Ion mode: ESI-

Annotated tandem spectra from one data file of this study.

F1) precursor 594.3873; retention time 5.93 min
594.3882 100 = C30H52N5O7- (precursor); 88.0404 24 = C3H6NO2-; 182.1300 14 = C9H16N3O-; 299.1733 13 = C13H23N4O4-;
126.0673 9 = C5H8N3O-; 115.0877 8 = C5H11N2O-; 228.1717 8 = C11H22N3O2-; 165.1033 6 = C9H13N2O-;
200.1407 6 = C9H18N3O2-; 144.0779 6 = C5H10N3O2-
Identity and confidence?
Likely formula C30H53N5O7 ([M-H]-, ion C30H52N5O7-). Class: Peptidomimetics. Confidence 0.95.
Possible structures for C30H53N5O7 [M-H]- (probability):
- emericellamide C, CCCCCCCC1OC(=O)C(C)NC(=O)C(C)NC(=O)C(CC(C)C)NC(=O)C(C(C)C)NC(=O)CNC(=O)C1C, p=7%
- emericellamide D, CCCCCCC(C)C1CC(=O)NCC(=O)NC(C(C)C)C(=O)NC(CC(C)C)C(=O)NC(C)C(=O)NC(C)C(=O)O1, p=6%
- CCCCCCCCCC1OC(=O)C(C)NC(=O)C(C)NC(=O)C(CC(C)C)NC(=O)C(C(C)C)NC(=O)CNC1=O (in silico), p=5%
- CCCCCCC(C)C1OC(=O)CNC(=O)C(C)NC(=O)C(CC(C)C)NC(=O)C(C(C)C)NC(=O)CNC(=O)C1C, p=3%
- CCCCCCCCC1CC(=O)NCC(=O)NC(C(C)C)C(=O)NC(CC(C)C)C(=O)NC(C)C(=O)NC(C)C(=O)O1 (in silico), p=3%
- none of these, p=76%

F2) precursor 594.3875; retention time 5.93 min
594.3884 100 = C30H52N5O7- (precursor); 313.1887 7 = C14H25N4O4-; 88.0404 6 = C3H6NO2-; 299.1730 5 = C13H23N4O4-;
469.3401 5 = C24H45N4O5-; 341.2199 5 = C16H29N4O4-; 327.2036 4 = C15H27N4O4-; 320.2351 2 = C18H30N3O2-
Which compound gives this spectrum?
Ion formula probably C30H52N5O7-. This ion alone may not settle the call. Confidence 0.82.

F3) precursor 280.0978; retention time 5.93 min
280.0981 100 = C17H14NO3- (precursor); 208.1132 28 = C15H14N- loss of C2O3; 140.0506 6 = C10H6N-
Which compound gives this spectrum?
Likely formula C17H15NO3 ([M-H]-, ion C17H14NO3-). Confidence 0.96.
Possible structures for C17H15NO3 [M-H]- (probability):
- CC(C)=C1C(=O)OC(=O)C1=Cc1cn(C)c2ccccc12, p=8%
- 3-(1,2-dimethylindol-3-yl)-4-prop-1-enylfuran-2,5-dione, CC=CC1=C(c2c(C)n(C)c3ccccc23)C(=O)OC1=O, p=5%
- none of these, p=87%
